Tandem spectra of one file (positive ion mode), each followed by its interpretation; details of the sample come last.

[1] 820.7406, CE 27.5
s (30-100%)	549.4889 [C35H65O4+]	95.0862 [C7H11+]	547.4733 [C35H63O4+]	81.0706 [C6H9+]	83.0862 [C6H11+]	109.1017 [C8H13+]	523.4733 [C33H63O4+]	121.1016 [C9H13+]	97.1018 [C7H13+]	123.1173 [C9H15+]	135.1171 [C10H15+]	71.0863 [C5H11+]	57.0708 [C4H9+]	313.2742 [C19H37O3+]	575.5047 [C37H67O4+]	67.0550 [C5H7+]
m (10-30%)	69.0707 [C5H9+]	85.1019 [C6H13+]	219.2112 [C16H27+]	521.4575 [C33H61O4+]	237.2217 [C16H29O+]	137.1327 [C10H17+]	111.0809 [C7H11O+]	311.2583	149.1329 [C11H17+]	111.1174 [C8H15+]	239.2371 [C16H31O+]
w (0-10%)	93.0706 [C7H9+]
Interpretation: triacylglycerol; TG 48:2; C51H94O6; [M+NH4]+. Retention 20.0 min.

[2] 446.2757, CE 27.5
s (30-100%)	129.0550 [C6H9O3+]	147.0655 [C6H11O4+]	211.1333 [C12H19O3+]	83.0863 [C6H11+]	201.1125 [C10H17O4+]	229.1439 [C12H21O4+]	111.0445 [C6H7O2+]
m (10-30%)	183.1021 [C10H15O3+]	171.1020 [C9H15O3+]	101.0603 [C5H9O2+]	283.1907 [C16H27O4+]	55.0551 [C4H7+]	429.2497 [C22H37O8+]	271.1908 [C15H27O4+]	71.0499 [C4H7O+]	141.0911 [C8H13O2+]
w (0-10%)	289.2014 [C15H29O5+]	189.1124 [C9H17O4+]	96.9629	357.1920 [C18H29O7+]	339.1798	102.0919	106.9510	99.0448 [C5H7O2+]	231.1596 [C12H23O4+]	301.2012	89.0604 [C4H9O2+]	101.0968 [C6H13O+]
Interpretation: The ion is C22H40NO8+. Estimated probability 0.92. Retention 19.9 min.

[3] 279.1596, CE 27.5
s (30-100%)	149.0237 [C8H5O3+]
m (10-30%)	209.0812 [C11H13O4+]	57.0708 [C4H9+]	191.0706 [C11H11O3+]
w (0-10%)	167.0341 [C8H7O4+]	95.0862 [C7H11+]	71.0863 [C5H11+]	80.9486	101.0603 [C5H9O2+]	87.0448	81.0706	121.1017	109.1018	67.0550	107.0860	69.0707
Interpretation: Likely formula C16H22O4 ([M+H]+, ion C16H23O4+). Class: Benzene and substituted derivatives. Estimated probability 0.97. Retention 19.9 min.
Structure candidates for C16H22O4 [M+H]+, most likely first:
0.06 2-O-pentan-2-yl 1-O-propyl benzene-1,2-dicarboxylate, CCCOC(=O)c1ccccc1C(=O)OC(C)CCC
0.04 Dibutyl phthalate, CCCCOC(=O)c1ccccc1C(=O)OCCCC
0.03 Diisobutyl phthalate, CC(C)COC(=O)c1ccccc1C(=O)OCC(C)C
0.87 none of these

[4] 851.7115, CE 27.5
s (30-100%)	851.7112 [C53H96NaO6+ (precursor)]
m (10-30%)	95.0861 [C7H11+]	578.5240	81.0706 [C6H9+]	549.4888	595.4709 [C37H64NaO4+]	597.4861 [C37H66NaO4+]	571.4708 [C35H64NaO4+]
w (0-10%)	83.0862 [C6H11+]	573.4888	575.5045	71.0863 [C5H11+]	569.4554 [C35H62NaO4+]	109.1017 [C8H13+]	577.5196	552.5080	121.1015 [C9H13+]	97.1018 [C7H13+]	123.1173 [C9H15+]	69.0707 [C5H9+]	67.0551 [C5H7+]	135.1171 [C10H15+]	85.1019 [C6H13+]	547.4736	551.5057 [C35H67O4+]	137.1328 [C10H17+]	623.5024 [C39H68NaO4+]	601.5215 [C39H69O4+]
Interpretation: Likely formula C53H96O6 ([M+Na]+, ion C53H96NaO6+). Class: Glycerolipids. Estimated probability 0.92. Retention 19.9 min.

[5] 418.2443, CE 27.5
s (30-100%)	201.1125 [C10H17O4+]	129.0550 [C6H9O3+]
m (10-30%)	183.1019 [C10H15O3+]	147.0655 [C6H11O4+]	171.1020 [C9H15O3+]	111.0445 [C6H7O2+]
w (0-10%)	401.2175 [C20H33O8+]	101.0604 [C5H9O2+]	255.1597 [C14H23O4+]	329.1598 [C16H25O7+]	96.9635	80.9486	261.1700	55.0550	231.1595	189.1127
Interpretation: The ion is C20H36NO8+. Estimated probability 1.00. Retention 20.0 min.

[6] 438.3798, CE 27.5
s (30-100%)	133.0863	89.0603	239.1493 [C10H23O6+]	80.9485	90.9772
m (10-30%)	107.9673	158.9645	216.9230	149.1174 [C7H17O3+]	96.9646	177.1127	98.9195	151.0967 [C6H15O4+]
w (0-10%)	107.0708 [C4H11O3+]	57.0707 [C4H9+]	71.0863 [C5H11+]	69.0706 [C5H9+]	195.1231 [C8H19O5+]	85.1018 [C6H13+]	226.9518	175.9546	121.1226	192.2170	164.9211	311.3066	73.0658	130.0868	407.9748
Interpretation: Likely formula C23H48O6 ([M+NH4]+, ion C23H52NO6+). Estimated probability 0.91. Retention 20.0 min.
Structure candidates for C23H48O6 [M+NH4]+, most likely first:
0.30 2-[2-[2-[2-(2-tridecoxyethoxy)ethoxy]ethoxy]ethoxy]ethanol, CCCCCCCCCCCCCOCCOCCOCCOCCOCCO
0.07 CCCCCCCCCCCC(C)OCCOCCOCCOCCOCCO (in silico)
0.63 none of these

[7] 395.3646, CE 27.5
s (30-100%)	395.3640 [C24H47N2O2+ (precursor)]	377.3533 [C24H45N2O+]	197.2016 [C12H25N2+]
w (0-10%)	89.0603	180.1751 [C12H22N+]	96.9648	133.0862	69.0707 [C5H9+]	81.0706	195.1233	135.1172	97.1017	83.0863	163.1484	57.0707	198.1858	107.0861	164.9210	377.3787	69.0454
Interpretation: Best ion formula, uncertain: C24H47N2O2+. Estimated probability 0.78. Retention 20.0 min.

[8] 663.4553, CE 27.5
s (30-100%)	495.2668 [C30H40O4P+]	439.2043 [C26H32O4P+]	551.3299 [C34H48O4P+]
m (10-30%)	555.3245
w (0-10%)	383.1409	611.3870	607.3927 [C38H56O4P+]	96.9636	55.0297	57.0708	499.2629
Interpretation: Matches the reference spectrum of Tris(2,4-di-tert-butylphenyl)phosphate. Formula C42H63O4P, ion [M+H]+, structure CC(C)(C)c1ccc(OP(=O)(Oc2ccc(C(C)(C)C)cc2C(C)(C)C)Oc2ccc(C(C)(C)C)cc2C(C)(C)C)c(C(C)(C)C)c1. Retention 20.0 min.

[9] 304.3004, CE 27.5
s (30-100%)	304.3004 [C21H38N+ (precursor)]
m (10-30%)	91.0549 [C7H7+]	212.2376 [C14H30N+]	182.1180
w (0-10%)	58.0660 [C3H8N+]	111.1174 [C8H15+]	82.9455	96.9649	105.0340	107.9673	59.0500	90.9773	69.0707
Interpretation: Benzododecinium, CCCCCCCCCCCC[N+](C)(C)Cc1ccccc1 or a close isomer (C21H38N, [M]+). Estimated probability 0.99. Retention 19.9 min.
Structure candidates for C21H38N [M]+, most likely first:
0.99 Benzododecinium, CCCCCCCCCCCC[N+](C)(C)Cc1ccccc1
0.01 none of these

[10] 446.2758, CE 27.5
s (30-100%)	129.0550 [C6H9O3+]	147.0654 [C6H11O4+]	211.1332 [C12H19O3+]	201.1124 [C10H17O4+]	229.1439 [C12H21O4+]	111.0446 [C6H7O2+]	83.0862 [C6H11+]
m (10-30%)	183.1018 [C10H15O3+]	171.1018 [C9H15O3+]	283.1912 [C16H27O4+]	101.0603 [C5H9O2+]	271.1908 [C15H27O4+]	55.0551 [C4H7+]	141.0912 [C8H13O2+]	289.2016 [C15H29O5+]	429.2491 [C22H37O8+]	71.0499 [C4H7O+]
w (0-10%)	189.1127 [C9H17O4+]	231.1596 [C12H23O4+]	96.9649	357.1919 [C18H29O7+]	339.1813	193.1229 [C12H17O2+]	101.0966 [C6H13O+]	106.9511	102.0920	411.3107	313.2744 [C19H37O3+]
Interpretation: Likely formula C22H36O8 ([M+NH4]+, ion C22H40NO8+). Estimated probability 0.92. Retention 20.0 min.
Structure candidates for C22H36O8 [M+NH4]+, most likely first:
0.09 O=C1CCCCC(=O)OCCCCOC(=O)CCCCC(=O)OCCCCCCO1 (in silico)
0.04 CC1(C)COC(=O)CCCCC(=O)OCC(C)(C)COC(=O)CCCCC(=O)OC1
0.03 O=C1CCCCCCC(=O)OCCCCOC(=O)CCCCC(=O)OCCCCO1 (in silico)
0.84 none of these

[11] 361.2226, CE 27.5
s (30-100%)	129.0186 [C5H5O4+]	185.0812 [C9H13O4+]
w (0-10%)	157.0134 [C6H5O5+]	245.1389	189.0759	57.0707 [C4H9+ (piece *CCCC)]	96.9635	147.0289
Interpretation: [M+H]+, C18H32O7, CCCCOC(=O)CC(O)(CC(=O)OCCCC)C(=O)OCCCC, Tributyl citrate [level 2]. Retention 19.8 min.

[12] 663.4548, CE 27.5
s (30-100%)	495.2669 [C30H40O4P+]	551.3297 [C34H48O4P+]
m (10-30%)	439.2041 [C26H32O4P+]	555.3245
w (0-10%)	611.3875	607.3922 [C38H56O4P+]	383.1413 [C22H24O4P+]	55.0297	57.0708	96.9627	499.2630
Interpretation: [M+H]+ of Tris(2,4-di-tert-butylphenyl)phosphate (C42H63O4P); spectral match. CC(C)(C)c1ccc(OP(=O)(Oc2ccc(C(C)(C)C)cc2C(C)(C)C)Oc2ccc(C(C)(C)C)cc2C(C)(C)C)c(C(C)(C)C)c1. Retention 19.8 min.

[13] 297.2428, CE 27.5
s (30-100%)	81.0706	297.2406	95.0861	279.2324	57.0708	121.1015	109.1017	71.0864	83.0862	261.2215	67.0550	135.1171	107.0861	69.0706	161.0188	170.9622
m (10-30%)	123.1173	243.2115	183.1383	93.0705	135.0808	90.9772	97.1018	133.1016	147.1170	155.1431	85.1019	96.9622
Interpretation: Unknown. Retention 19.8 min.

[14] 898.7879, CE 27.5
s (30-100%)	599.5048 [C39H67O4+]	95.0862 [C7H11+]	81.0706 [C6H9+]	601.5199 [C39H69O4+]	67.0551 [C5H7+]	135.1172 [C10H15+]	121.1016 [C9H13+]	109.1017 [C8H13+]	83.0862 [C6H11+]	603.5359 [C39H71O4+]	69.0707 [C5H9+]	97.1018 [C7H13+]
m (10-30%)	123.1173 [C9H15+]	93.0705 [C7H9+]	265.2532 [C18H33O+]	107.0861 [C8H11+]	149.1328 [C11H17+]	71.0863 [C5H11+]	263.2371 [C18H31O+]	133.1016 [C10H13+]	261.2220 [C18H29O+]	161.1329 [C12H17+]	111.1173 [C8H15+]	137.1328 [C10H17+]	163.1483 [C12H19+]	226.9520	96.9648	79.0549 [C6H7+]
Interpretation: triacylglycerol; TG 54:5; C57H100O6; [M+NH4]+. Retention 20.0 min.

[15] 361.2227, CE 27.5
s (30-100%)	129.0187 [C5H5O4+]	185.0813 [C9H13O4+]
w (0-10%)	245.1388	157.0136 [C6H5O5+]	189.0763	57.0707 [C4H9+ (piece *CCCC)]	164.9209
Interpretation: Level 2: Tributyl citrate | C18H32O7 | [M+H]+ | CCCCOC(=O)CC(O)(CC(=O)OCCCC)C(=O)OCCCC. Retention 20.0 min.

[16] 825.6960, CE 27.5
s (30-100%)	825.6954 [C51H94NaO6+ (precursor)]
m (10-30%)	571.4707 [C35H64NaO4+]	569.4549 [C35H62NaO4+]	552.5075	549.4890	95.0861 [C7H11+]	81.0706 [C6H9+]	547.4730	71.0863 [C5H11+]
w (0-10%)	85.1019 [C6H13+]	597.4860 [C37H66NaO4+]	83.0862 [C6H11+]	96.9639	109.1017 [C8H13+]	97.1018 [C7H13+]	551.5052 [C35H67O4+]	123.1173 [C9H15+]	523.4727	69.0707 [C5H9+]	121.1017 [C9H13+]	545.4555 [C33H62NaO4+]	67.0550 [C5H7+]	135.1171 [C10H15+]	313.2743 [C19H37O3+]	575.5062 [C37H67O4+]	543.4406 [C33H60NaO4+]	239.2380 [C16H31O+]	216.9233
Interpretation: Likely formula C51H94O6 ([M+Na]+, ion C51H94NaO6+). Estimated probability 0.93. Retention 20.0 min.

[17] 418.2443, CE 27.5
s (30-100%)	201.1126 [C10H17O4+]	129.0550 [C6H9O3+]
m (10-30%)	147.0655 [C6H11O4+]	183.1021 [C10H15O3+]	111.0447 [C6H7O2+]	171.1020 [C9H15O3+]
w (0-10%)	255.1592 [C14H23O4+]	101.0604 [C5H9O2+]	401.2177 [C20H33O8+]	329.1606 [C16H25O7+]	261.1706 [C13H25O5+]	96.9635	80.9486	55.0551	189.1126
Interpretation: The ion is C20H36NO8+. Estimated probability 1.00. Retention 19.9 min.

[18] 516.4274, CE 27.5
s (30-100%)	355.2849 [C21H39O4+]	127.1121 [C8H15O+]	57.0708 [C4H9+]	327.2534 [C19H35O4+]
m (10-30%)	158.9644	90.9773	145.1226 [C8H17O2+]	81.0706 [C6H9+]	226.9521	95.0862 [C7H11+]	71.0863 [C5H11+]	155.1434 [C10H19O+]	107.9673	109.1017 [C8H13+]
w (0-10%)	243.9422	85.1020 [C6H13+]	173.1540 [C10H21O2+]	96.9631	205.1804 [C11H25O3+]	67.0551 [C5H7+]	175.9547	137.1331	143.0166	201.1488	215.2018	187.1695	243.1227	313.2741
Interpretation: Likely formula C29H54O6 ([M+NH4]+, ion C29H58NO6+). Estimated probability 0.98. Retention 19.9 min.

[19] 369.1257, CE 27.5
s (30-100%)	327.0786 [C18H16O4P+]
m (10-30%)	164.9209
w (0-10%)	232.9083	96.9224	96.9629	369.1252 [C21H22O4P+ (precursor)]	95.0861
Interpretation: Likely formula C21H21O4P ([M+H]+, ion C21H22O4P+). Class: Organic phosphoric acids and derivatives. Estimated probability 0.97. Retention 19.8 min.
Structure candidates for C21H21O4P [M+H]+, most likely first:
0.24 2-Isopropylphenyl diphenyl phosphate, CC(C)c1ccccc1OP(=O)(Oc1ccccc1)Oc1ccccc1
0.07 diphenyl (4-propan-2-ylphenyl) phosphate, CC(C)c1ccc(OP(=O)(Oc2ccccc2)Oc2ccccc2)cc1
0.69 none of these

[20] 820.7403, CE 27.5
s (30-100%)	547.4731 [C35H63O4+]	95.0861 [C7H11+]	81.0706 [C6H9+]	523.4732 [C33H63O4+]	575.5043 [C37H67O4+]	109.1017 [C8H13+]	549.4886 [C35H65O4+]	71.0863 [C5H11+]	83.0862 [C6H11+]	57.0708 [C4H9+]	521.4576 [C33H61O4+]	97.1017 [C7H13+]	123.1172 [C9H15+]	67.0550 [C5H7+]	69.0707 [C5H9+]	85.1018 [C6H13+]	121.1016 [C9H13+]
m (10-30%)	135.1171 [C10H15+]	137.1328 [C10H17+]	111.1174 [C8H15+]	577.5196 [C37H69O4+]	211.2059 [C14H27O+]	149.1328 [C11H17+]	237.2215 [C16H29O+]	263.2373 [C18H31O+]	107.0860 [C8H11+]	239.2373 [C16H31O+]	93.0705 [C7H9+]
Interpretation: Lipid: TG 48:2 (C51H94O6, [M+NH4]+). Sum composition; the individual chains are not resolved. Retention 19.8 min.

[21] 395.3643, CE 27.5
s (30-100%)	395.3640 [C24H47N2O2+ (precursor)]	377.3533 [C24H45N2O+]	197.2016 [C12H25N2+]
w (0-10%)	89.0602	133.0862	96.9647	95.0861	180.1749	123.9410	377.3283	83.0862	57.0707	97.1016	163.1479	121.1020
Interpretation: Best ion formula, uncertain: C24H47N2O2+. Estimated probability 0.78. Retention 19.8 min.

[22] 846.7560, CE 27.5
s (30-100%)	95.0861 [C7H11+]	575.5043 [C37H67O4+]	549.4887 [C35H65O4+]	81.0706 [C6H9+]	573.4891 [C37H65O4+]	109.1017 [C8H13+]	83.0863 [C6H11+]	67.0551 [C5H7+]	97.1018 [C7H13+]	121.1016 [C9H13+]	547.4734 [C35H63O4+]	135.1172 [C10H15+]	123.1172 [C9H15+]	71.0863 [C5H11+]	69.0707 [C5H9+]
m (10-30%)	149.1328 [C11H17+]	237.2217 [C16H29O+]	137.1327 [C10H17+]	85.1019 [C6H13+]	601.5198 [C39H69O4+]	219.2108 [C16H27+]	263.2371 [C18H31O+]	111.1173 [C8H15+]	107.0860 [C8H11+]	339.2903 [C21H39O3+]	93.0705 [C7H9+]	163.1485 [C12H19+]	79.0550 [C6H7+]
Interpretation: [M+NH4]+ of TG 50:3, C53H96O6 (rule-based lipid annotation). Retention 19.9 min.

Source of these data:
Source: Homo sapiens
MS platform: Thermo Q Exactive Orbitrap
Study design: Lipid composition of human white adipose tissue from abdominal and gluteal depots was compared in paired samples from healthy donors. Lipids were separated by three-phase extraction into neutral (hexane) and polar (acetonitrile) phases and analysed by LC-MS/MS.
Material: adipose tissue
Extract: acetonitrile phase (polar lipids)
Clinical group: healthy
Run details: sample source: Gluteal WAT; chromatography: Reversed phase; Thermo Accucore C18 (150 x 2.1mm,2.6um)
Title: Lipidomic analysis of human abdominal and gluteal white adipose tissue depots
